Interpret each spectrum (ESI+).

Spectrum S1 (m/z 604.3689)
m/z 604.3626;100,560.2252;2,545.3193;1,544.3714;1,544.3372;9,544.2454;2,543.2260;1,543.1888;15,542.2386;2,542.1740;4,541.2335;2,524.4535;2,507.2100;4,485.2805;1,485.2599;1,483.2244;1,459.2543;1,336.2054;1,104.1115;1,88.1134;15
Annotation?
No confident match or formula. Elutes at 1.8 min.

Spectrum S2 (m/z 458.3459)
m/z 458.3478;100 "C25H48NO6+ (precursor)",441.3592;3,441.3199;68 "C25H45O6+ (NH3 lost)",400.3424;17 "C23H46NO4+ (C2H2O2 lost)",397.2225;2,378.3558;2,373.2068;2,361.3391;3,335.2606;2,315.1803;36 "C16H27O6+",297.2977;3,296.2938;2,291.2310;6,271.1527;1,247.2055;3 "C17H27O+",209.1177;6 "C12H17O3+",177.1115;2,165.0909;8 "C10H13O2+",133.0855;4,121.0659;5 "C8H9O+",89.0626;4,88.1123;3
Which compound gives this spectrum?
Composition C25H48NO6+; not identified further. (p = 0.99). Elutes at 1.5 min.

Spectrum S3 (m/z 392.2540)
m/z 392.2548;100 "C21H34N3O4+ (precursor)",374.2457;32 "C21H32N3O3+ (H2O lost)",350.9940;1,333.2023;5,308.1967;37 "C16H26N3O3+ (C5H8O lost)",291.1768;1,290.1841;2,271.9403;1,224.1401;6 "C11H18N3O2+",207.1113;6,168.0391;1,150.0275;2,149.0235;4 "C8H5O3+",57.0724;2
Identity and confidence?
C21H34N3O4+; most likely C21H33N3O4 as [M+H]+. No structure assigned. (p = 0.96). Elutes at 0.8 min.
Candidates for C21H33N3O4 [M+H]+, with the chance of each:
CC(C)(C)C(=O)Nc1cc(NC(=O)C(C)(C)C)c(O)c(NC(=O)C(C)(C)C)c1 (in silico), p=0.04
CC(C)CC(=O)Nc1cc(NC(=O)CC(C)C)c(O)c(NC(=O)CC(C)C)c1 (in silico), p=0.04
CCCCC(=O)Nc1cc(NC(=O)CCCC)c(O)c(NC(=O)CCCC)c1 (in silico), p=0.03
something else, p=0.89

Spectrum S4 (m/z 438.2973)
m/z 438.2979;100 "C21H45NO6P+ (precursor)",420.2859;18 "C21H43NO5P+ (H2O lost)",395.2578;2,364.2609;4 "C18H39NO4P+ (C3H6O2 lost)",284.2944;18 "C18H38NO+",266.2845;35 "C18H36N+",239.1488;1,155.0102;1 "C3H8O5P+"
What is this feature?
LPE O-16:1, C21H44NO6P, [M+H]+ (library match). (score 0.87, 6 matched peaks). Elutes at 2.0 min.

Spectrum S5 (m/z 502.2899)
m/z 502.2921;100 "C23H46NNaO7P+ (precursor)",459.2491;56 "C21H41NaO7P+ (C2H5N lost)",443.2562;3,441.2384;12 "C21H39NaO6P+ (C2H7NO lost)",379.2819;2 "C21H40NaO4+",339.2900;8 "C21H39O3+",195.0023;2 "C3H9NaO6P+"
What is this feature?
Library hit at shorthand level: LPE 18:1 | C23H46NO7P | [M+Na]+. Elutes at 1.8 min.

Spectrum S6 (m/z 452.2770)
m/z 452.2764;82 "C21H43NO7P+ (precursor)",435.3653;2,434.2946;3,434.2623;4,399.3372;9,392.1776;5,311.2577;100 "C19H35O3+",239.1463;9,237.2202;3
Which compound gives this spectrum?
LPE 16:1, C21H42NO7P, [M+H]+; lysophosphatidylethanolamine by its class-specific fragments. Elutes at 1.1 min.

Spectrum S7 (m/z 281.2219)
m/z 281.2223;100 "C16H29N2O2+ (precursor)",264.1996;1,221.1221;1,208.1329;33 "C12H18NO2+ (C4H11N lost)",190.1214;1,180.1394;2 "C11H18NO+",162.1260;1,152.1429;1,142.0859;3 "C7H12NO2+",123.1171;15 "C9H15+",95.0879;1,84.0822;1,81.0717;3
Annotation?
C16H29N2O2+; most likely C16H28N2O2 as [M+H]+. No structure assigned. (p = 0.96). Elutes at 0.4 min.
Candidates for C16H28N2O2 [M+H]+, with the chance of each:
CC(C)C1CC(=O)N(C2CC(C)(C)NC(C)(C)C2)C1=O, p=0.23
CCCC1CC(=O)N(C2CC(C)(C)NC(C)(C)C2)C1=O, p=0.08
something else, p=0.69

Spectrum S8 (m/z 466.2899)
m/z 466.2932;100 "C22H45NO7P+ (precursor)",449.3626;6,448.2837;4 "C22H43NO6P+ (H2O lost)",448.2641;5,425.3602;5,406.3073;3,366.1768;1,364.2025;1,345.9380;1,325.2731;53 "C20H37O3+",294.2825;4,257.9597;3,223.1467;2,161.1273;1,149.1377;2,100.1119;2,93.0861;1,88.1158;2
Which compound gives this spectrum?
[M+H]+ of LPE 17:1, C22H44NO7P (rule-based lipid annotation). Elutes at 1.4 min.

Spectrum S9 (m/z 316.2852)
m/z 316.2859;93 "C18H38NO3+ (precursor)",299.2580;44 "C18H35O3+ (NH3 lost)",281.2480;100 "C18H33O2+ (H2O + NH3 lost)",263.2378;12 "C18H31O+ (2 H2O + NH3 lost)",256.9676;5,256.2653;67 "C16H34NO+ (C2H4O2 lost)",253.2514;4,245.2392;5,245.2262;6 "C18H29+ (H9NO3 lost)",235.2355;4,197.1494;2,193.1586;2,189.1640;4,167.1355;3,163.1474;3,155.1036;2,151.1491;2,149.1323;3,133.0996;2,113.0393;2,109.1032;5,97.1011;4,95.0875;3,88.1130;5,83.0857;2,81.0716;4,69.0720;3,57.0729;2
Which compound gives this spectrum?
Composition C18H38NO3+; not identified further. Likely class: Fatty Acyls. (p = 1.00). Elutes at 0.9 min.

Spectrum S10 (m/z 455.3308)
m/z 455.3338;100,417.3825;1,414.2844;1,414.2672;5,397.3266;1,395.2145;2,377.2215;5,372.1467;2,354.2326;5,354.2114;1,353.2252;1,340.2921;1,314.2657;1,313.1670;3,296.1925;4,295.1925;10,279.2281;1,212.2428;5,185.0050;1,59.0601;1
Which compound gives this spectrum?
No confident match or formula. Elutes at 2.2 min.

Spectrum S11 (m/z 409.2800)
m/z 409.2814;10 "C21H37N4O4+ (precursor)",392.2547;100 "C21H34N3O4+ (NH3 lost)",374.2440;30 "C21H32N3O3+ (H2O + NH3 lost)",308.1970;35 "C16H26N3O3+",224.1392;5 "C11H18N3O2+",207.1130;5 "C11H15N2O2+"
What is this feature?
Tentative composition C21H37N4O4+. (p = 0.89). Elutes at 0.8 min.

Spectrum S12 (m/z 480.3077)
m/z 480.3093;92 "C23H47NO7P+ (precursor)",462.2994;32 "C23H45NO6P+ (H2O lost)",419.2568;6 "C21H40O6P+ (C2H7NO lost)",339.2903;100 "C21H39O3+",308.2953;9 "C20H38NO+",265.2540;3
Which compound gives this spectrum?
[M+H]+ of LPE 18:1, C23H46NO7P (rule-based lipid annotation). Elutes at 1.8 min.

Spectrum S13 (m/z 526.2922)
m/z 526.2903;100 "C27H45NO7P+ (precursor)",524.6277;1,508.2794;11,493.3075;1,467.2789;1,385.2737;24 "C25H37O3+",354.2774;1,341.3037;1,327.2043;1,311.2415;1,198.0546;1,187.1120;1,183.1178;1,155.0093;1,141.0708;1,133.0995;1,131.0835;1,93.0736;1,62.0624;1
What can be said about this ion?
Fragments are those of a lysophosphatidylethanolamine. Mass fits LPE 22:6, C27H44NO7P, as [M+H]+. Elutes at 1.4 min.

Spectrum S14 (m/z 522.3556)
m/z 522.3550;100 "C26H53NO7P+ (precursor)",520.6953;2,504.3452;18 "C26H51NO6P+ (H2O lost)",445.2701;1,339.2888;2 "C21H39O3+",258.1103;1,184.0736;46 "C5H15NO4P+",125.0001;3 "C2H6O4P+",104.1079;7 "C5H14NO+",86.0977;2
What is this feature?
Lipid: LPC 18:1 (C26H52NO7P, [M+H]+). Elutes at 1.7 min.

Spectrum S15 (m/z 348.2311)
m/z 348.2348;44 "C24H30NO+ (precursor)",331.2057;19 "C24H27O+ (NH3 lost)",331.0022;9,254.9987;2,252.9997;3,176.9912;3,119.0864;100 "C9H11+",98.9848;4,91.0552;12 "C7H7+"
What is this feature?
C24H30NO+; most likely C24H26O as [M+NH4]+. No structure assigned. (p = 0.90). Elutes at 2.0 min.
Candidates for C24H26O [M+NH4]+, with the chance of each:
2,4-Bis(1-methyl-1-phenylethyl)phenol, CC(C)(c1ccccc1)c1ccc(O)c(C(C)(C)c2ccccc2)c1, p=0.18
3,5-bis(2-phenylpropan-2-yl)phenol, CC(C)(c1ccccc1)c1cc(O)cc(C(C)(C)c2ccccc2)c1, p=0.03
something else, p=0.79

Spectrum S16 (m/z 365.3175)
m/z 365.3157;100 "C22H41N2O2+ (precursor)",348.2835;1,292.2266;18 "C18H30NO2+ (C4H11N lost)",244.9183;1,226.1805;4 "C13H24NO2+",222.1508;1 "C13H20NO2+",194.1499;1,181.1608;1,156.1029;1,123.1171;5 "C9H15+",88.1135;1,84.0818;1 "C5H10N+",81.0738;1
Which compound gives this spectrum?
C22H41N2O2+; most likely C22H40N2O2 as [M+H]+. No structure assigned. (p = 0.97). Elutes at 0.8 min.
Candidates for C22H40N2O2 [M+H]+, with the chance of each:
CCC(C)(CC)C1C(=O)N(C2CC(C)(C)NC(C)(C)C2)C(=O)C1C(C)C, p=0.06
CCCCCCCCCC1CC(=O)N(C2CC(C)(C)NC(C)(C)C2)C1=O (in silico), p=0.04
something else, p=0.90

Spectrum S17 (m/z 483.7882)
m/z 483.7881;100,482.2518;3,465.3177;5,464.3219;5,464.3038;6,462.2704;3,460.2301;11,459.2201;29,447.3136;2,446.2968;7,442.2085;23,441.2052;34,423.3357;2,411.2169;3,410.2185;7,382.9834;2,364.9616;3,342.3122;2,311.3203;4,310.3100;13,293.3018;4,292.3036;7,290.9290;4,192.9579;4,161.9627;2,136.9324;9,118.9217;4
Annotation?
No confident match or formula. Elutes at 2.2 min.

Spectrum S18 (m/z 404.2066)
m/z 404.2067;36 "C22H30NO6+ (precursor)",387.1801;100 "C22H27O6+ (NH3 lost)",369.1703;7 "C22H25O5+ (H2O + NH3 lost)",281.1008;7,267.1231;28 "C14H19O5+",147.0653;11 "C6H11O4+",129.0544;8 "C6H9O3+",121.0654;48 "C8H9O+",119.0485;4,111.0453;3,105.0710;67 "C8H9+",93.0714;7,77.0397;2,69.0354;5
Best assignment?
C22H30NO6+; most likely C22H26O6 as [M+NH4]+. No structure assigned. (p = 0.99). Elutes at 0.4 min.
Candidates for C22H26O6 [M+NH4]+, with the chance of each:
Cc1ccc(C2OC3COC(c4ccc(C)cc4)OC3C(C(O)CO)O2)cc1, p=0.47
Cc1cccc(C2OC3COC(c4cccc(C)c4)OC3C(C(O)CO)O2)c1, p=0.06
Cc1ccccc1C1OC2COC(c3ccccc3C)OC2C(C(O)CO)O1, p=0.05
Cc1ccc(C2OCC(C3OC(c4ccc(C)cc4)OC3C(O)CO)O2)cc1, p=0.04
something else, p=0.38

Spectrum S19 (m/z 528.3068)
m/z 528.3095;100 "C27H47NO7P+ (precursor)",526.6218;1,511.2316;1,510.3022;11 "C27H45NO6P+ (H2O lost)",431.2286;2,387.2892;31 "C25H39O3+",356.2978;3 "C24H38NO+",313.2555;1,201.1633;1,185.1447;1,145.1037;1,91.0579;1,88.1160;1
Identity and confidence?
Lipid: LPE 22:5 (C27H46NO7P, [M+H]+). The chain is known only by its carbons and double bonds. Elutes at 1.5 min.

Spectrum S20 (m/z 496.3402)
m/z 496.3388;100 "C24H51NO7P+ (precursor)",494.7628;2,478.3290;22 "C24H49NO6P+ (H2O lost)",419.2556;1,313.2745;3 "C19H37O3+",258.1106;1,184.0738;47 "C5H15NO4P+",166.0624;1,125.0000;3 "C2H6O4P+",104.1080;10 "C5H14NO+",86.0979;2
Which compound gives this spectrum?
Fragments are those of a lysophosphatidylcholine. Mass fits LPC 16:0, C24H50NO7P, as [M+H]+. Branching and the place of the chain on the backbone are not determined. Elutes at 1.6 min.

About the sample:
Source: Mus musculus
Material: sciatic nerve
Genotype: db/db
Health: diabetic
Enos background: +/+
Title: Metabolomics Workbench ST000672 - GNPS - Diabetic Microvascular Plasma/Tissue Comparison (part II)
